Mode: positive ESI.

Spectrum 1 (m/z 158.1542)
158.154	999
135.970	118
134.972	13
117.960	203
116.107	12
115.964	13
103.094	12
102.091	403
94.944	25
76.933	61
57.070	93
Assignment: Likely formula C9H19NO ([M+H]+, ion C9H20NO+). Eluted at 10.3 min.
Peak formulas, by exact mass: 158.154: C9H20NO+ precursor; 102.091: C5H12NO+ (C4H8 lost); 57.070: C4H9+ (C5H11NO lost)

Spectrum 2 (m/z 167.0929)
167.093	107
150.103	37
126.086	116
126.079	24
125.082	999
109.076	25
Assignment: Likely formula C7H10N4O ([M+H]+, ion C7H11N4O+). Eluted at 12.4 min.
Chance of each structure for C7H10N4O [M+H]+: CC(=O)Nc1nc(C)nc(C)n1 (in silico) 0.06; CC(=O)Nc1nnc(C)c(C)n1 (in silico) 0.05; N-[6-(methylamino)pyrimidin-4-yl]acetamide, CNc1cc(NC(C)=O)ncn1 0.04; none of these 0.85
Peak formulas, by exact mass: 167.093: C7H11N4O+ precursor; 125.082: C5H9N4+ (C2H2O lost)

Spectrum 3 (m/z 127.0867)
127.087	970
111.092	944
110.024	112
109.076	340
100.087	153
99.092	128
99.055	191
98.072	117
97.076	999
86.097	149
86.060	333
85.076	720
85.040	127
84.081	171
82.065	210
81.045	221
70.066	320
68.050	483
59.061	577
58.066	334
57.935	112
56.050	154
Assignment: Composition C6H11N2O+; not identified further. Eluted at 5.7 min.
Peak formulas, by exact mass: 127.087: C6H11N2O+ precursor; 109.076: C6H9N2+ (H2O lost); 99.092: C5H11N2+ (CO lost); 99.055: C4H7N2O+ (C2H4 lost); 97.076: C5H9N2+ (CH2O lost); 86.060: C4H8NO+ (C2H3N lost); 85.076: C4H9N2+ (C2H2O lost); 85.040: C3H5N2O+ (C3H6 lost); 84.081: C5H10N+ (HNCO lost); 82.065: C5H8N+ (CH3NO lost); 81.045: C4H5N2+ (C2H6O lost); 70.066: C4H8N+ (C2H3NO lost); 68.050: C4H6N+ (C2H5NO lost); 59.061: C2H7N2+ (C4H4O lost); 58.066: C3H8N+ (C3H3NO lost); 56.050: C3H6N+ (C3H5NO lost)

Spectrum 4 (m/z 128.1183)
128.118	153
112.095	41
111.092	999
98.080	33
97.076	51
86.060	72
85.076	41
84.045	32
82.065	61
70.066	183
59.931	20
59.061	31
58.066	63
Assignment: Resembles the [M+H]+ spectrum of 1-Methylhistamine (Cn1cnc(CCN)c1, m/z 126.1026); the precursor differs by +H2. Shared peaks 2, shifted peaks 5. Likely C6H13N3, observed as [M+H]+. Reads as two more hydrogens (a reduced form). The scaffold is a hypothesis. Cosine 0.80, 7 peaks. Eluted at 4.3 min.
Peak formulas, by exact mass: 128.118: C6H14N3+ precursor; 111.092: C6H11N2+ (NH3 lost); 97.076: C5H9N2+ (CH5N lost); 82.065: C5H8N+ (CH6N2 lost); 70.066: C4H8N+ (C2H6N2 lost); 58.066: C3H8N+ (C3H6N2 lost)

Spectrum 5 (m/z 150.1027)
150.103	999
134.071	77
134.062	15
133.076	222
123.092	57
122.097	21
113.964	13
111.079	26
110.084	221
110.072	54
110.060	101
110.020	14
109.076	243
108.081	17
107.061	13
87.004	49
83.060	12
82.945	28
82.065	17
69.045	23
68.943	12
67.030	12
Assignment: Composition C8H12N3+; not identified further. Eluted at 5.9 min.
Peak formulas, by exact mass: 150.103: C8H12N3+ precursor; 134.071: C7H8N3+ (CH4 lost); 133.076: C8H9N2+ (NH3 lost); 123.092: C7H11N2+ (HCN lost); 110.072: C5H8N3+ (C3H4 lost); 109.076: C6H9N2+ (C2H3N lost); 108.081: C7H10N+ (CH2N2 lost); 107.061: C6H7N2+ (C2H5N lost); 83.060: C4H7N2+ (C4H5N lost); 82.065: C5H8N+ (C3H4N2 lost); 69.045: C3H5N2+ (C5H7N lost); 67.030: C3H3N2+ (C5H9N lost)

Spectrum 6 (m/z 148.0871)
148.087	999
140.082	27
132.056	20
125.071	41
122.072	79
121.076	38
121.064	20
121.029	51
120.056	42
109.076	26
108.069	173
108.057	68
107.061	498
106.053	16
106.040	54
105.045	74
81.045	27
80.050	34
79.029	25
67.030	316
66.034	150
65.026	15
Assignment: Composition C8H10N3+; not identified further. Eluted at 10.9 min.
Peak formulas, by exact mass: 148.087: C8H10N3+ precursor; 132.056: C7H6N3+ (CH4 lost); 122.072: C6H8N3+ (C2H2 lost); 121.076: C7H9N2+ (HCN lost); 120.056: C6H6N3+ (C2H4 lost); 109.076: C6H9N2+ (C2HN lost); 108.069: C6H8N2+•; 108.057: C5H6N3+ (C3H4 lost); 107.061: C6H7N2+ (C2H3N lost); 106.040: C5H4N3+ (C3H6 lost); 105.045: C6H5N2+ (C2H5N lost); 81.045: C4H5N2+ (C4H5N lost); 80.050: C5H6N+ (C3H4N2 lost); 79.029: C4H3N2+ (C4H7N lost); 67.030: C3H3N2+ (C5H7N lost); 66.034: C4H4N+ (C4H6N2 lost)

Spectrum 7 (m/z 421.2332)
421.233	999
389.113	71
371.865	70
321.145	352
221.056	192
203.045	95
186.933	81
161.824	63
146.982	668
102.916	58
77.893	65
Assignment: Likely formula C18H39O7P ([M+Na]+, ion C18H39NaO7P+). Eluted at 10.6 min.
Peak formulas, by exact mass: 421.233: C18H39NaO7P+ precursor; 321.145: C12H27NaO6P+ (C6H12O lost); 221.056: C6H15NaO5P+; 203.045: C6H13NaO4P+; 146.982: C2H5NaO4P+

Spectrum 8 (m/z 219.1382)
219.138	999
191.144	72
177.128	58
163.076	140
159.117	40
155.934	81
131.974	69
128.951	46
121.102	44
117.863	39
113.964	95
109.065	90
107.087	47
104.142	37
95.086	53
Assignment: Composition C14H19O2+; not identified further. Eluted at 10.4 min.
Peak formulas, by exact mass: 219.138: C14H19O2+ precursor; 191.144: C13H19O+ (CO lost); 177.128: C12H17O+ (C2H2O lost); 163.076: C10H11O2+ (C4H8 lost); 159.117: C12H15+ (C2H4O2 lost); 121.102: C9H13+ (C5H6O2 lost); 109.065: C7H9O+ (C7H10O lost); 107.087: C8H11+ (C6H8O2 lost); 95.086: C7H11+ (C7H8O2 lost)

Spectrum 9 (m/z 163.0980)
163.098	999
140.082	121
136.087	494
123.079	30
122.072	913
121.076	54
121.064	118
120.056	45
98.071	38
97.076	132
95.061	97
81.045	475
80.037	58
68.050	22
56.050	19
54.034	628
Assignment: Composition C8H11N4+; not identified further. Eluted at 4.0 min.
Peak formulas, by exact mass: 163.098: C8H11N4+ precursor; 136.087: C7H10N3+ (HCN lost); 122.072: C6H8N3+ (C2H3N lost); 121.076: C7H9N2+ (CH2N2 lost); 121.064: C6H7N3+•; 120.056: C6H6N3+ (C2H5N lost); 98.071: C4H8N3+ (C4H3N lost); 97.076: C5H9N2+ (C3H2N2 lost); 95.061: C5H7N2+ (C3H4N2 lost); 81.045: C4H5N2+ (C4H6N2 lost); 54.034: C3H4N+ (C5H7N3 lost)

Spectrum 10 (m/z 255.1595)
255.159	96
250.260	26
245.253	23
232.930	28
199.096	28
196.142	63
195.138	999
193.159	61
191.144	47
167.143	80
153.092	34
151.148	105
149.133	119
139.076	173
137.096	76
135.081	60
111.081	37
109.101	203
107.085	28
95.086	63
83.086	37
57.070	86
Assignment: Likely formula C14H22O4 ([M+H]+, ion C14H23O4+). Eluted at 10.3 min.
Peak formulas, by exact mass: 255.159: C14H23O4+ precursor; 195.138: C12H19O2+ (C2H4O2 lost); 193.159: C13H21O+ (CH2O3 lost); 191.144: C13H19O+ (CH2O2 + H2O lost); 167.143: C11H19O+ (C3H4O3 lost); 151.148: C11H19+ (C3H4O4 lost); 149.133: C11H17+ (C3H6O4 lost); 139.076: C8H11O2+ (C6H12O2 lost); 137.096: C9H13O+ (C5H10O3 lost); 135.081: C9H11O+ (C5H12O3 lost); 109.101: C8H13+ (C6H10O4 lost); 95.086: C7H11+ (C7H12O4 lost); 57.070: C4H9+ (C10H14O4 lost)

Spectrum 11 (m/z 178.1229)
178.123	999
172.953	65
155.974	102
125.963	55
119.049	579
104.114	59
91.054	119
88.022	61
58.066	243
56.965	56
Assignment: Composition C11H16NO+; not identified further. Eluted at 9.8 min.
Chance of each structure for C11H16NO [M]+: (3-formylphenyl)methyl-trimethylazanium, C[N+](C)(C)Cc1cccc(C=O)c1 0.25; (2-formylphenyl)methyl-trimethylazanium, C[N+](C)(C)Cc1ccccc1C=O 0.25; trimethyl(phenacyl)azanium, C[N+](C)(C)CC(=O)c1ccccc1 0.16; (4-formylphenyl)methyl-trimethylazanium, C[N+](C)(C)Cc1ccc(C=O)cc1 0.04; none of these 0.30
Peak formulas, by exact mass: 178.123: C11H16NO+ precursor; 119.049: C8H7O+ (C3H9N lost); 91.054: C7H7+ (C4H9NO lost); 58.066: C3H8N+ (C8H8O lost)

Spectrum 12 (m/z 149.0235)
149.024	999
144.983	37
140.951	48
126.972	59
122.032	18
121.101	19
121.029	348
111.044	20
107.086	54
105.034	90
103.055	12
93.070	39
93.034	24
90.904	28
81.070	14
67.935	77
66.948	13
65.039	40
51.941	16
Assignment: Composition C8H5O3+; not identified further. Eluted at 10.5 min.
Peak formulas, by exact mass: 149.024: C8H5O3+ precursor; 121.029: C7H5O2+ (CO lost); 105.034: C7H5O+ (CO2 lost); 93.034: C6H5O+ (C2O2 lost); 65.039: C5H5+ (C3O3 lost)

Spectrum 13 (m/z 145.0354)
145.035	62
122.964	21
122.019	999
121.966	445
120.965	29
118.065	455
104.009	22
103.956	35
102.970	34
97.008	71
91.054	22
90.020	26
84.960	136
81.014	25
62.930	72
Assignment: Unassigned. Eluted at 6.3 min.

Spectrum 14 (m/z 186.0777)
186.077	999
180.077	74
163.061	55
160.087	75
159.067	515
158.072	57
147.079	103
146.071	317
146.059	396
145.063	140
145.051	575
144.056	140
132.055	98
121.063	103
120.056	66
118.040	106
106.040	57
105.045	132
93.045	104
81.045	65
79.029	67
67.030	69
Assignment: Composition C9H8N5+; not identified further. Eluted at 12.9 min.
Peak formulas, by exact mass: 186.077: C9H8N5+ precursor; 159.067: C8H7N4+ (HCN lost); 146.071: C8H8N3+ (CN2 lost); 146.059: C7H6N4+•; 145.063: C8H7N3+•; 145.051: C7H5N4+ (C2H3N lost); 144.056: C8H6N3+ (CH2N2 lost); 132.055: C7H6N3+ (C2H2N2 lost); 120.056: C6H6N3+ (C3H2N2 lost); 118.040: C6H4N3+ (C3H4N2 lost); 106.040: C5H4N3+ (C4H4N2 lost); 105.045: C6H5N2+ (C3H3N3 lost); 93.045: C5H5N2+ (C4H3N3 lost); 81.045: C4H5N2+ (C5H3N3 lost); 79.029: C4H3N2+ (C5H5N3 lost); 67.030: C3H3N2+ (C6H5N3 lost)

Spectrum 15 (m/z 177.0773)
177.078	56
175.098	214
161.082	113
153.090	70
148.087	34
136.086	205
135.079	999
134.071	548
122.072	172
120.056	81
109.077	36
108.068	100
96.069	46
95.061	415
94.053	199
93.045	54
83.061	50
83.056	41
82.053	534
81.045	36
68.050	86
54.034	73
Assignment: Ion formula probably C8H9N4O+. Eluted at 4.0 min.
Peak formulas, by exact mass: 177.078: C8H9N4O+ precursor; 135.079: C7H9N3+•; 134.071: C7H8N3+ (HNCO lost); 122.072: C6H8N3+ (C2HNO lost); 120.056: C6H6N3+ (C2H3NO lost); 108.068: C6H8N2+•; 95.061: C5H7N2+ (C3H2N2O lost); 94.053: C5H6N2+•; 93.045: C5H5N2+ (C3H4N2O lost); 83.061: C4H7N2+ (C4H2N2O lost); 68.050: C4H6N+ (C4H3N3O lost); 54.034: C3H4N+ (C5H5N3O lost)

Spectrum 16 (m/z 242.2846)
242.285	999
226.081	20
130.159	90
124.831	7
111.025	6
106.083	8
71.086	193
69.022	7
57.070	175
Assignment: Composition C16H36N+; not identified further. Eluted at 10.4 min.
Peak formulas, by exact mass: 242.285: C16H36N+ precursor; 130.159: C8H20N+ (C8H16 lost); 71.086: C5H11+ (C11H25N lost); 57.070: C4H9+ (C12H27N lost)

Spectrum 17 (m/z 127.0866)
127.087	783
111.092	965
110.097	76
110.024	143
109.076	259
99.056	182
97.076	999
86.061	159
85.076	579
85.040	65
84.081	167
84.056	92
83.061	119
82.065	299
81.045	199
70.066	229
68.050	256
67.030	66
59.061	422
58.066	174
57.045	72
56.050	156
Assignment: Composition C6H11N2O+; not identified further. Eluted at 11.8 min.
Peak formulas, by exact mass: 127.087: C6H11N2O+ precursor; 109.076: C6H9N2+ (H2O lost); 99.056: C4H7N2O+ (C2H4 lost); 97.076: C5H9N2+ (CH2O lost); 86.061: C4H8NO+ (C2H3N lost); 85.076: C4H9N2+ (C2H2O lost); 85.040: C3H5N2O+ (C3H6 lost); 84.081: C5H10N+ (HNCO lost); 83.061: C4H7N2+ (C2H4O lost); 82.065: C5H8N+ (CH3NO lost); 81.045: C4H5N2+ (C2H6O lost); 70.066: C4H8N+ (C2H3NO lost); 68.050: C4H6N+ (C2H5NO lost); 67.030: C3H3N2+ (C3H8O lost); 59.061: C2H7N2+ (C4H4O lost); 58.066: C3H8N+ (C3H3NO lost); 57.045: C2H5N2+ (C4H6O lost); 56.050: C3H6N+ (C3H5NO lost)

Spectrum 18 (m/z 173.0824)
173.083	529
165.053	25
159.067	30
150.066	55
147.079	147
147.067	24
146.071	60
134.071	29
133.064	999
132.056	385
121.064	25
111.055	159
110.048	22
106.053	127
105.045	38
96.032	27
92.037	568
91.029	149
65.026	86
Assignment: Composition C9H9N4+; not identified further. May be an in-source fragment. Eluted at 4.3 min.
Peak formulas, by exact mass: 173.083: C9H9N4+ precursor; 147.079: C8H9N3+•; 146.071: C8H8N3+ (HCN lost); 133.064: C7H7N3+•; 132.056: C7H6N3+ (C2H3N lost); 106.053: C6H6N2+•; 92.037: C5H4N2+•; 91.029: C5H3N2+ (C4H6N2 lost)

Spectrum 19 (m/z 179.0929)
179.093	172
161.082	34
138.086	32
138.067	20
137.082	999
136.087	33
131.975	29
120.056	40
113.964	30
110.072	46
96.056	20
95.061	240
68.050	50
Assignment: Composition C8H11N4O+; not identified further. Eluted at 4.0 min.
Peak formulas, by exact mass: 179.093: C8H11N4O+ precursor; 137.082: C6H9N4+ (C2H2O lost); 120.056: C6H6N3+ (C2H5NO lost); 110.072: C5H8N3+ (C3H3NO lost); 95.061: C5H7N2+ (C3H4N2O lost); 68.050: C4H6N+ (C4H5N3O lost)

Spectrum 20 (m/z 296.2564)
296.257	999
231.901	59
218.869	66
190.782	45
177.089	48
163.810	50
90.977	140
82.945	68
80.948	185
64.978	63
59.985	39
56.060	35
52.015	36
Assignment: Unknown. Eluted at 6.0 min.

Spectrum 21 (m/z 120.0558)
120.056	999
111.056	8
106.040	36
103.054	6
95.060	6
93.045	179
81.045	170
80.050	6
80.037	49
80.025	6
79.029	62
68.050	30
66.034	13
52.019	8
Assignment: Composition C6H6N3+; not identified further. Eluted at 4.1 min.
Peak formulas, by exact mass: 120.056: C6H6N3+ precursor; 106.040: C5H4N3+ (CH2 lost); 93.045: C5H5N2+ (HCN lost); 81.045: C4H5N2+ (C2HN lost); 80.037: C4H4N2+•; 79.029: C4H3N2+ (C2H3N lost); 66.034: C4H4N+ (C2H2N2 lost); 52.019: C3H2N+ (C3H4N2 lost)

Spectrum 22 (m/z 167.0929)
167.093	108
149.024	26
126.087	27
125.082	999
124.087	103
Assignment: Likely formula C7H10N4O ([M+H]+, ion C7H11N4O+). Class: Organonitrogen compounds. Eluted at 12.9 min.
Chance of each structure for C7H10N4O [M+H]+: CC(=O)Nc1nc(C)nc(C)n1 (in silico) 0.06; CC(=O)Nc1nnc(C)c(C)n1 (in silico) 0.05; N-[6-(methylamino)pyrimidin-4-yl]acetamide, CNc1cc(NC(C)=O)ncn1 0.04; none of these 0.85
Peak formulas, by exact mass: 167.093: C7H11N4O+ precursor; 125.082: C5H9N4+ (C2H2O lost); 124.087: C6H10N3+ (HNCO lost)

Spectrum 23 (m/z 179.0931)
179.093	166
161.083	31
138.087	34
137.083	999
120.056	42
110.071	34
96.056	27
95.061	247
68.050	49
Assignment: Composition C8H11N4O+; not identified further. Eluted at 5.1 min.
Peak formulas, by exact mass: 179.093: C8H11N4O+ precursor; 137.083: C6H9N4+ (C2H2O lost); 120.056: C6H6N3+ (C2H5NO lost); 95.061: C5H7N2+ (C3H4N2O lost); 68.050: C4H6N+ (C4H5N3O lost)

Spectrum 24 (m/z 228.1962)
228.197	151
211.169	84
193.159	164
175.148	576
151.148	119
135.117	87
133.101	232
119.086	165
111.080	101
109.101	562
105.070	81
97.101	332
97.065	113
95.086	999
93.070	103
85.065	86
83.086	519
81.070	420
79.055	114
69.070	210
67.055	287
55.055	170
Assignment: Composition C13H26NO2+; not identified further. Class: Fatty Acyls. Eluted at 10.3 min.
Peak formulas, by exact mass: 228.197: C13H26NO2+ precursor; 211.169: C13H23O2+ (NH3 lost); 193.159: C13H21O+ (H2O + NH3 lost); 175.148: C13H19+ (2 H2O + NH3 lost); 151.148: C11H19+ (C2H7NO2 lost); 135.117: C10H15+ (C3H11NO2 lost); 133.101: C10H13+ (C3H13NO2 lost); 119.086: C9H11+ (C4H15NO2 lost); 111.080: C7H11O+ (C6H15NO lost); 109.101: C8H13+ (C5H13NO2 lost); 105.070: C8H9+ (C5H17NO2 lost); 97.101: C7H13+ (C6H13NO2 lost); 97.065: C6H9O+ (C7H17NO lost); 95.086: C7H11+ (C6H15NO2 lost); 93.070: C7H9+ (C6H17NO2 lost); 85.065: C5H9O+ (C8H17NO lost); 83.086: C6H11+ (C7H15NO2 lost); 81.070: C6H9+ (C7H17NO2 lost); 79.055: C6H7+ (C7H19NO2 lost); 69.070: C5H9+ (C8H17NO2 lost); 67.055: C5H7+ (C8H19NO2 lost); 55.055: C4H7+ (C9H19NO2 lost)

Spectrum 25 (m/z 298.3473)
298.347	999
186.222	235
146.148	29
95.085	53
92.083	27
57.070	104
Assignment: Composition C20H44N+; not identified further. Eluted at 10.6 min.
Peak formulas, by exact mass: 298.347: C20H44N+ precursor; 186.222: C12H28N+ (C8H16 lost); 57.070: C4H9+

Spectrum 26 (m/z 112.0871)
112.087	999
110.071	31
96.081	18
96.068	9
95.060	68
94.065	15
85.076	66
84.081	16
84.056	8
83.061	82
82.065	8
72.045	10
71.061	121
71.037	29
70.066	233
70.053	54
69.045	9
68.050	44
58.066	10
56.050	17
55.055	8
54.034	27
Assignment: Composition C5H10N3+; not identified further. Eluted at 10.7 min.
Peak formulas, by exact mass: 112.087: C5H10N3+ precursor; 95.060: C5H7N2+ (NH3 lost); 85.076: C4H9N2+ (HCN lost); 83.061: C4H7N2+ (CH3N lost); 71.061: C3H7N2+ (C2H3N lost); 70.066: C4H8N+ (CH2N2 lost); 68.050: C4H6N+ (CH4N2 lost); 58.066: C3H8N+ (C2H2N2 lost); 56.050: C3H6N+ (C2H4N2 lost); 54.034: C3H4N+ (C2H6N2 lost)

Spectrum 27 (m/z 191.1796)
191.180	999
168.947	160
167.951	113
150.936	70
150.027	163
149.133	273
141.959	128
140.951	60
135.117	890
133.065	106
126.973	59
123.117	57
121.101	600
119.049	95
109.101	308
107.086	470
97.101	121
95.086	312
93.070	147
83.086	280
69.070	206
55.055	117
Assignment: Composition C14H23+; not identified further. Eluted at 10.5 min.
Peak formulas, by exact mass: 191.180: C14H23+ precursor; 149.133: C11H17+ (C3H6 lost); 135.117: C10H15+ (C4H8 lost); 123.117: C9H15+ (C5H8 lost); 121.101: C9H13+ (C5H10 lost); 109.101: C8H13+ (C6H10 lost); 107.086: C8H11+ (C6H12 lost); 97.101: C7H13+ (C7H10 lost); 95.086: C7H11+ (C7H12 lost); 93.070: C7H9+ (C7H14 lost); 83.086: C6H11+ (C8H12 lost); 69.070: C5H9+ (C9H14 lost); 55.055: C4H7+ (C10H16 lost)

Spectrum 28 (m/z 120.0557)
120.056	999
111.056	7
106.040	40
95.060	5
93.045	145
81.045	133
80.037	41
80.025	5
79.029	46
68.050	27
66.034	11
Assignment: Composition C6H6N3+; not identified further. Eluted at 4.9 min.
Peak formulas, by exact mass: 120.056: C6H6N3+ precursor; 106.040: C5H4N3+ (CH2 lost); 93.045: C5H5N2+ (HCN lost); 81.045: C4H5N2+ (C2HN lost); 80.037: C4H4N2+•; 79.029: C4H3N2+ (C2H3N lost); 66.034: C4H4N+ (C2H2N2 lost)

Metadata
Acquired on: Q Exactive
Run type: blank
Project: Cheese culture extracts 20190516
